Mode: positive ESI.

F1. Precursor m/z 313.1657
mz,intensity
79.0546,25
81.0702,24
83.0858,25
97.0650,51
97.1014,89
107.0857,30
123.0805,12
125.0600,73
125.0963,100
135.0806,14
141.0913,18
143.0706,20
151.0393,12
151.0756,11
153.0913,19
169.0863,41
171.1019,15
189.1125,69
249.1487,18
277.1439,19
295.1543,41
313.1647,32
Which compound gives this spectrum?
C16H25O6+; most likely C16H24O6 as [M+H]+. No structure assigned. (p = 0.84). RT = 3.6 min.
Annotated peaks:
  m/z 79.0546 C6H7+
  m/z 81.0702 C6H9+
  m/z 83.0858 C6H11+
  m/z 97.0650 C6H9O+
  m/z 97.1014 C7H13+
  m/z 107.0857 C8H11+
  m/z 125.0600 C7H9O2+
  m/z 141.0913 C8H13O2+
  m/z 143.0706 C7H11O3+
  m/z 151.0393 C8H7O3+
  m/z 151.0756 C9H11O2+
  m/z 153.0913 C9H13O2+
  m/z 169.0863 C9H13O3+
  m/z 171.1019 C9H15O3+
  m/z 189.1125 C9H17O4+
  m/z 249.1487 C15H21O3+ (CH2O2 + H2O lost)
  m/z 277.1439 C16H21O4+ (2 H2O lost)
  m/z 295.1543 C16H23O5+ (H2O lost)
  m/z 313.1647 C16H25O6+ (precursor)

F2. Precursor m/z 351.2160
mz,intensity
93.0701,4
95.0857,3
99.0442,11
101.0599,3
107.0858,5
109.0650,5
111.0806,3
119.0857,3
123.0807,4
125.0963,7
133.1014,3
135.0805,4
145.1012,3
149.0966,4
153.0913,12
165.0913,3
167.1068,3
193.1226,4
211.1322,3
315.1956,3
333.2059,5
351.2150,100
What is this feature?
No annotation. RT = 3.6 min

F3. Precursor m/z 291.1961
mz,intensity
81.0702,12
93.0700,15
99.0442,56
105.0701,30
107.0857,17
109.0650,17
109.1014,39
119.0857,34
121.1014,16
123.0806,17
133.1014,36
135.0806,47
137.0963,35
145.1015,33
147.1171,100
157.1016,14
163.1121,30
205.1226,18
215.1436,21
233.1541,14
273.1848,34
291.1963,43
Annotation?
The ion is C18H27O3+. (p = 1.00). RT = 3.6 min.
Annotated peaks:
  m/z 81.0702 C6H9+
  m/z 93.0700 C7H9+
  m/z 99.0442 C5H7O2+
  m/z 105.0701 C8H9+
  m/z 107.0857 C8H11+
  m/z 109.0650 C7H9O+
  m/z 109.1014 C8H13+
  m/z 119.0857 C9H11+
  m/z 133.1014 C10H13+
  m/z 137.0963 C9H13O+
  m/z 145.1015 C11H13+
  m/z 147.1171 C11H15+
  m/z 157.1016 C12H13+
  m/z 163.1121 C11H15O+
  m/z 205.1226 C13H17O2+ (C5H10O lost)
  m/z 215.1436 C15H19O+ (C3H8O2 lost)
  m/z 233.1541 C15H21O2+ (C3H6O lost)
  m/z 273.1848 C18H25O2+ (H2O lost)
  m/z 291.1963 C18H27O3+ (precursor)

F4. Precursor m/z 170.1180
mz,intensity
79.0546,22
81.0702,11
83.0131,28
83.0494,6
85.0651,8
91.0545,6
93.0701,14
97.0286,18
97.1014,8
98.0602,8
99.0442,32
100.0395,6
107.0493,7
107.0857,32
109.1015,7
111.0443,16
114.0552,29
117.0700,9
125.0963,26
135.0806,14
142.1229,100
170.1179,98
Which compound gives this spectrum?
The ion is C9H16NO2+. (p = 0.99). RT = 3.5 min.
Annotated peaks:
  m/z 79.0546 C6H7+ (C3H9NO2 lost)
  m/z 81.0702 C6H9+ (C3H7NO2 lost)
  m/z 83.0131 C4H3O2+ (C5H13N lost)
  m/z 83.0494 C5H7O+ (C4H9NO lost)
  m/z 85.0651 C5H9O+ (C4H7NO lost)
  m/z 91.0545 C7H7+ (C2H9NO2 lost)
  m/z 93.0701 C7H9+ (C2H7NO2 lost)
  m/z 97.0286 C5H5O2+ (C4H11N lost)
  m/z 97.1014 C7H13+ (C2H3NO2 lost)
  m/z 98.0602 C5H8NO+ (C4H8O lost)
  m/z 99.0442 C5H7O2+ (C4H9N lost)
  m/z 100.0395 C4H6NO2+ (C5H10 lost)
  m/z 107.0493 C7H7O+ (C2H9NO lost)
  m/z 107.0857 C8H11+ (CH5NO2 lost)
  m/z 109.1015 C8H13+ (CH3NO2 lost)
  m/z 111.0443 C6H7O2+ (C3H9N lost)
  m/z 114.0552 C5H8NO2+ (C4H8 lost)
  m/z 117.0700 C9H9+ (2 H2O + NH3 lost)
  m/z 142.1229 C8H16NO+ (CO lost)
  m/z 170.1179 C9H16NO2+ (precursor)

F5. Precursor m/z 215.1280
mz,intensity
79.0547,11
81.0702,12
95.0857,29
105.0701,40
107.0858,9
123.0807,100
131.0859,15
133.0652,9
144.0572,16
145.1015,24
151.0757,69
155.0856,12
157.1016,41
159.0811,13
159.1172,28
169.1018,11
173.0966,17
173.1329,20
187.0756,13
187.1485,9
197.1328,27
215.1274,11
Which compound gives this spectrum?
C11H19O4+; most likely C11H18O4 as [M+H]+. No structure assigned. (p = 0.93). RT = 3.5 min.
Annotated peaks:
  m/z 79.0547 C6H7+
  m/z 81.0702 C6H9+
  m/z 95.0857 C7H11+
  m/z 105.0701 C8H9+
  m/z 107.0858 C8H11+
  m/z 131.0859 C10H11+ (CH8O4 lost)
  m/z 133.0652 C9H9O+ (C2H10O3 lost)
  m/z 151.0757 C9H11O2+ (C2H8O2 lost)
  m/z 215.1274 C11H19O4+ (precursor)

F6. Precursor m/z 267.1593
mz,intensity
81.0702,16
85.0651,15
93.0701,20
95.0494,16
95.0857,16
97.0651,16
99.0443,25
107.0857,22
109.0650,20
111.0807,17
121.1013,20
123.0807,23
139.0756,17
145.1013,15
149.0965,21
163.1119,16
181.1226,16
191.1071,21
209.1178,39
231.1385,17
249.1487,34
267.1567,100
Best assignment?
No annotation. RT = 3.5 min

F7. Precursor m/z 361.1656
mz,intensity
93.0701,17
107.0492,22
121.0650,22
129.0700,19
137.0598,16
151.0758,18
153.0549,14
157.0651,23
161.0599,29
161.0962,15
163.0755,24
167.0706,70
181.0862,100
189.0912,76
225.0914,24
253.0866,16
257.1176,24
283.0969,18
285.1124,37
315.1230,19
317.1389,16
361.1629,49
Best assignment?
The ion is C20H25O6+. (p = 1.00). RT = 3.4 min.
Annotated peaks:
  m/z 93.0701 C7H9+
  m/z 107.0492 C7H7O+
  m/z 121.0650 C8H9O+
  m/z 129.0700 C10H9+
  m/z 137.0598 C8H9O2+
  m/z 151.0758 C9H11O2+
  m/z 153.0549 C8H9O3+
  m/z 157.0651 C11H9O+
  m/z 161.0599 C10H9O2+
  m/z 161.0962 C11H13O+
  m/z 163.0755 C10H11O2+
  m/z 167.0706 C9H11O3+
  m/z 181.0862 C10H13O3+
  m/z 189.0912 C12H13O2+
  m/z 225.0914 C15H13O2+
  m/z 257.1176 C16H17O3+
  m/z 283.0969 C17H15O4+ (C3H10O2 lost)
  m/z 285.1124 C17H17O4+ (C3H8O2 lost)
  m/z 315.1230 C18H19O5+ (C2H6O lost)
  m/z 317.1389 C18H21O5+ (C2H4O lost)
  m/z 361.1629 C20H25O6+ (precursor)

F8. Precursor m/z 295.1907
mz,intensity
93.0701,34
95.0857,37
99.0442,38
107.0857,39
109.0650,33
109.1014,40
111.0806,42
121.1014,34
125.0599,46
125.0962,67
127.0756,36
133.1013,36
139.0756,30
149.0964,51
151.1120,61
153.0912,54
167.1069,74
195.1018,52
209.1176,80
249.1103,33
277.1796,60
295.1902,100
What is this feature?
The ion is C17H27O4+. (p = 0.99). RT = 3.5 min.
Annotated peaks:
  m/z 93.0701 C7H9+
  m/z 95.0857 C7H11+
  m/z 99.0442 C5H7O2+
  m/z 107.0857 C8H11+
  m/z 109.0650 C7H9O+
  m/z 109.1014 C8H13+
  m/z 111.0806 C7H11O+
  m/z 125.0599 C7H9O2+
  m/z 127.0756 C7H11O2+
  m/z 133.1013 C10H13+
  m/z 139.0756 C8H11O2+
  m/z 149.0964 C10H13O+
  m/z 151.1120 C10H15O+
  m/z 153.0912 C9H13O2+
  m/z 167.1069 C10H15O2+
  m/z 195.1018 C11H15O3+
  m/z 209.1176 C12H17O3+ (C5H10O lost)
  m/z 277.1796 C17H25O3+ (H2O lost)
  m/z 295.1902 C17H27O4+ (precursor)

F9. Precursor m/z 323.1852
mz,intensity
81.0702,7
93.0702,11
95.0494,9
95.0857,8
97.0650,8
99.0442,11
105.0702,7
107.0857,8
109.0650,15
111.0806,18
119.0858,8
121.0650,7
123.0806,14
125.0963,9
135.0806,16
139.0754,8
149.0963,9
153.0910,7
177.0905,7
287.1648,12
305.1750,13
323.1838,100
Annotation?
No annotation. RT = 3.4 min

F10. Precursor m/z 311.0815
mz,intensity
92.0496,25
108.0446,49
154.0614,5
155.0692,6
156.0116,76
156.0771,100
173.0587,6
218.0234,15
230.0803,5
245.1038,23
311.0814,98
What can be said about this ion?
[M+H]+ of Sulfadimethoxine (C12H14N4O4S); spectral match. COc1cc(NS(=O)(=O)c2ccc(N)cc2)nc(OC)n1 Could also be Sulfadoxine (COc1ncnc(NS(=O)(=O)c2ccc(N)cc2)c1OC). RT = 3.5 min.
Annotated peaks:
  m/z 92.0496 C6H6N+
  m/z 108.0446 C6H6NO+
  m/z 154.0614 C6H8N3O2+
  m/z 156.0116 C6H6NO2S+
  m/z 156.0771 C6H10N3O2+
  m/z 218.0234 C6H8N3O4S+ (C6H7N lost)
  m/z 245.1038 C12H13N4O2+ (H2O2S lost)
  m/z 311.0814 C12H15N4O4S+ (precursor)

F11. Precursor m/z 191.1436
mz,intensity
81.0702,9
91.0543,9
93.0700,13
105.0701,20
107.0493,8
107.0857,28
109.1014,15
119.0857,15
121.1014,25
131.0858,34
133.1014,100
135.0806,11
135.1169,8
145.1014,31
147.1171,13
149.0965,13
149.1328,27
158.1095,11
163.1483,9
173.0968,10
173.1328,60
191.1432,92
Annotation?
The ion is C13H19O+. (p = 1.00). RT = 3.6 min.
Annotated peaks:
  m/z 81.0702 C6H9+
  m/z 91.0543 C7H7+
  m/z 93.0700 C7H9+ (C6H10O lost)
  m/z 105.0701 C8H9+ (C5H10O lost)
  m/z 107.0493 C7H7O+ (C6H12 lost)
  m/z 107.0857 C8H11+ (C5H8O lost)
  m/z 109.1014 C8H13+ (C5H6O lost)
  m/z 119.0857 C9H11+ (C4H8O lost)
  m/z 131.0858 C10H11+ (C3H8O lost)
  m/z 133.1014 C10H13+ (C3H6O lost)
  m/z 135.1169 C10H15+ (C3H4O lost)
  m/z 145.1014 C11H13+ (C2H6O lost)
  m/z 147.1171 C11H15+ (C2H4O lost)
  m/z 149.0965 C10H13O+ (C3H6 lost)
  m/z 149.1328 C11H17+ (C2H2O lost)
  m/z 158.1095 C12H14+•
  m/z 163.1483 C12H19+ (CO lost)
  m/z 173.1328 C13H17+ (H2O lost)
  m/z 191.1432 C13H19O+ (precursor)

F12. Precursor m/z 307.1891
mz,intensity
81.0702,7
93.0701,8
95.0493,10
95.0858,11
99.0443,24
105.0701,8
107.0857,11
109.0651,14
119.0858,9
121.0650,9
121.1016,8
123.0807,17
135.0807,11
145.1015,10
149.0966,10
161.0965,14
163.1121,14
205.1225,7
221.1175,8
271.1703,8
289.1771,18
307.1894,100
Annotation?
The ion is C18H27O4+. (p = 0.97). RT = 3.5 min.
Annotated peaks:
  m/z 81.0702 C6H9+
  m/z 93.0701 C7H9+
  m/z 95.0493 C6H7O+
  m/z 95.0858 C7H11+
  m/z 99.0443 C5H7O2+
  m/z 105.0701 C8H9+
  m/z 107.0857 C8H11+
  m/z 109.0651 C7H9O+
  m/z 119.0858 C9H11+
  m/z 121.0650 C8H9O+
  m/z 145.1015 C11H13+
  m/z 149.0966 C10H13O+
  m/z 161.0965 C11H13O+
  m/z 163.1121 C11H15O+
  m/z 205.1225 C13H17O2+
  m/z 221.1175 C13H17O3+ (C5H10O lost)
  m/z 271.1703 C18H23O2+ (2 H2O lost)
  m/z 307.1894 C18H27O4+ (precursor)

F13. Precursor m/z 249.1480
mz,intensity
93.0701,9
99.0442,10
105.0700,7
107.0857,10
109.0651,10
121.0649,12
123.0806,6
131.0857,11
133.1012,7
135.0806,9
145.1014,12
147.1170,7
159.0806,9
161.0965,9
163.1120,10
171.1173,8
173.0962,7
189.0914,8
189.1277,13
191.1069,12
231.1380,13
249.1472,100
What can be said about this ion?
Unknown. RT = 3.4 min

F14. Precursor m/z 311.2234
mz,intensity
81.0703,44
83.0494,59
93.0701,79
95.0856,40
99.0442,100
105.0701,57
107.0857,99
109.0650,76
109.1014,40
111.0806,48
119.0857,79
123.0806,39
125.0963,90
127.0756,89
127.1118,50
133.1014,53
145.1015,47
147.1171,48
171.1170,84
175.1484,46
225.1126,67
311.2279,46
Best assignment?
The ion is C18H31O4+. (p = 0.96). RT = 3.4 min.
Annotated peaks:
  m/z 81.0703 C6H9+
  m/z 83.0494 C5H7O+
  m/z 93.0701 C7H9+
  m/z 95.0856 C7H11+
  m/z 99.0442 C5H7O2+
  m/z 105.0701 C8H9+
  m/z 107.0857 C8H11+
  m/z 109.0650 C7H9O+
  m/z 109.1014 C8H13+
  m/z 111.0806 C7H11O+
  m/z 119.0857 C9H11+
  m/z 127.0756 C7H11O2+
  m/z 127.1118 C8H15O+
  m/z 133.1014 C10H13+
  m/z 145.1015 C11H13+
  m/z 147.1171 C11H15+
  m/z 171.1170 C13H15+
  m/z 175.1484 C13H19+
  m/z 225.1126 C12H17O4+ (C6H14 lost)

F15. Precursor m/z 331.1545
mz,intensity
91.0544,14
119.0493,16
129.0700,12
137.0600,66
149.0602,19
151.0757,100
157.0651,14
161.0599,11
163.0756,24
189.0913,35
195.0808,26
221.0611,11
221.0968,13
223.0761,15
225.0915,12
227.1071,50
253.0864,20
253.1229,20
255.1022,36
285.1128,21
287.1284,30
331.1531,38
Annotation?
The ion is C19H23O5+. (p = 1.00). RT = 3.4 min.
Annotated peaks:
  m/z 91.0544 C7H7+
  m/z 119.0493 C8H7O+
  m/z 129.0700 C10H9+
  m/z 137.0600 C8H9O2+
  m/z 149.0602 C9H9O2+
  m/z 151.0757 C9H11O2+
  m/z 157.0651 C11H9O+
  m/z 161.0599 C10H9O2+
  m/z 163.0756 C10H11O2+
  m/z 189.0913 C12H13O2+
  m/z 195.0808 C14H11O+
  m/z 221.0968 C16H13O+
  m/z 225.0915 C15H13O2+
  m/z 227.1071 C15H15O2+
  m/z 253.0864 C16H13O3+ (C3H10O2 lost)
  m/z 253.1229 C17H17O2+ (C2H6O3 lost)
  m/z 255.1022 C16H15O3+ (C3H8O2 lost)
  m/z 285.1128 C17H17O4+ (C2H6O lost)
  m/z 287.1284 C17H19O4+ (C2H4O lost)
  m/z 331.1531 C19H23O5+ (precursor)

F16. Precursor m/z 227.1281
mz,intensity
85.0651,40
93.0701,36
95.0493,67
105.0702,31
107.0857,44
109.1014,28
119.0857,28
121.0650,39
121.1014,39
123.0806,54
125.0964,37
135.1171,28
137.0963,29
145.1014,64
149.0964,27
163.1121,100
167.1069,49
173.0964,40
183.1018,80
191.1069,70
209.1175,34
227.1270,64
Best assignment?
The ion is C12H19O4+. (p = 1.00). RT = 3.7 min.
Annotated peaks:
  m/z 85.0651 C5H9O+
  m/z 93.0701 C7H9+
  m/z 95.0493 C6H7O+
  m/z 105.0702 C8H9+
  m/z 107.0857 C8H11+
  m/z 109.1014 C8H13+
  m/z 119.0857 C9H11+
  m/z 121.0650 C8H9O+
  m/z 135.1171 C10H15+ (C2H4O4 lost)
  m/z 137.0963 C9H13O+ (C3H6O3 lost)
  m/z 145.1014 C11H13+ (CH6O4 lost)
  m/z 149.0964 C10H13O+ (C2H6O3 lost)
  m/z 163.1121 C11H15O+ (CH2O2 + H2O lost)
  m/z 167.1069 C10H15O2+ (C2H4O2 lost)
  m/z 173.0964 C12H13O+ (3 H2O lost)
  m/z 183.1018 C10H15O3+ (C2H4O lost)
  m/z 191.1069 C12H15O2+ (2 H2O lost)
  m/z 209.1175 C12H17O3+ (H2O lost)
  m/z 227.1270 C12H19O4+ (precursor)

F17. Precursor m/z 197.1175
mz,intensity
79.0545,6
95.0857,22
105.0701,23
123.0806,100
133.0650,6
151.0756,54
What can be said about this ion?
The ion is C11H17O3+. (p = 1.00). RT = 3.5 min.
Annotated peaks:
  m/z 79.0545 C6H7+
  m/z 95.0857 C7H11+
  m/z 105.0701 C8H9+ (C3H8O3 lost)
  m/z 133.0650 C9H9O+ (C2H8O2 lost)
  m/z 151.0756 C9H11O2+ (C2H6O lost)

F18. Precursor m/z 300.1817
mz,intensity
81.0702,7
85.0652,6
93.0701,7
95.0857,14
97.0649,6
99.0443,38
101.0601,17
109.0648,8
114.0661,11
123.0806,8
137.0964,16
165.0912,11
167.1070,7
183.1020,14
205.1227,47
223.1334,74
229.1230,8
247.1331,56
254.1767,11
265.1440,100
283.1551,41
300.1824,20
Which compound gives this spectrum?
The ion is C15H26NO5+. (p = 1.00). RT = 3.4 min.
Annotated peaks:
  m/z 81.0702 C6H9+
  m/z 85.0652 C5H9O+
  m/z 93.0701 C7H9+
  m/z 95.0857 C7H11+
  m/z 97.0649 C6H9O+
  m/z 99.0443 C5H7O2+
  m/z 101.0601 C5H9O2+
  m/z 109.0648 C7H9O+
  m/z 137.0964 C9H13O+
  m/z 165.0912 C10H13O2+
  m/z 167.1070 C10H15O2+
  m/z 183.1020 C10H15O3+
  m/z 205.1227 C13H17O2+ (C2H9NO3 lost)
  m/z 223.1334 C13H19O3+ (C2H7NO2 lost)
  m/z 229.1230 C15H17O2+ (H9NO3 lost)
  m/z 247.1331 C15H19O3+ (2 H2O + NH3 lost)
  m/z 265.1440 C15H21O4+ (H2O + NH3 lost)
  m/z 283.1551 C15H23O5+ (NH3 lost)
  m/z 300.1824 C15H26NO5+ (precursor)

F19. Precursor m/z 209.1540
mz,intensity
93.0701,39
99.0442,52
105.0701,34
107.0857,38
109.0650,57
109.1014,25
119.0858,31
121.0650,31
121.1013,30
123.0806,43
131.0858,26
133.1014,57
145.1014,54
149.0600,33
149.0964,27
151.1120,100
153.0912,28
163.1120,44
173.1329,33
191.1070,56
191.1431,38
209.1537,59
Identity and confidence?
The ion is C13H21O2+. (p = 1.00). RT = 3.4 min.
Annotated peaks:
  m/z 93.0701 C7H9+
  m/z 99.0442 C5H7O2+
  m/z 105.0701 C8H9+
  m/z 107.0857 C8H11+
  m/z 109.0650 C7H9O+
  m/z 109.1014 C8H13+
  m/z 119.0858 C9H11+ (C4H10O2 lost)
  m/z 121.0650 C8H9O+ (C5H12O lost)
  m/z 131.0858 C10H11+ (C3H10O2 lost)
  m/z 133.1014 C10H13+ (C3H8O2 lost)
  m/z 145.1014 C11H13+ (C2H8O2 lost)
  m/z 149.0964 C10H13O+ (C3H8O lost)
  m/z 151.1120 C10H15O+ (C3H6O lost)
  m/z 153.0912 C9H13O2+ (C4H8 lost)
  m/z 163.1120 C11H15O+ (C2H6O lost)
  m/z 173.1329 C13H17+ (2 H2O lost)
  m/z 191.1431 C13H19O+ (H2O lost)
  m/z 209.1537 C13H21O2+ (precursor)

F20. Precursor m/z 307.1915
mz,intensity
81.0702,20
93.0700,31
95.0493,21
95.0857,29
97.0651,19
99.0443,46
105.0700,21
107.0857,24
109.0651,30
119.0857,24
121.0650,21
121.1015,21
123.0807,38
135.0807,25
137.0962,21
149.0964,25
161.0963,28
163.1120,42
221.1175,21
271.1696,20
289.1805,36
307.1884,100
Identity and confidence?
No confident match or formula. RT = 3.5 min

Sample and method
Species named by the depositors: Homo sapiens
Instrument: Q Exactive
Preparation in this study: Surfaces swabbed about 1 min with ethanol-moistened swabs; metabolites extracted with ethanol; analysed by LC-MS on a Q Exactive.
Extract: ethanol
Setting: house
Material: surface swab
Study: Homechem LCMS data
Tags: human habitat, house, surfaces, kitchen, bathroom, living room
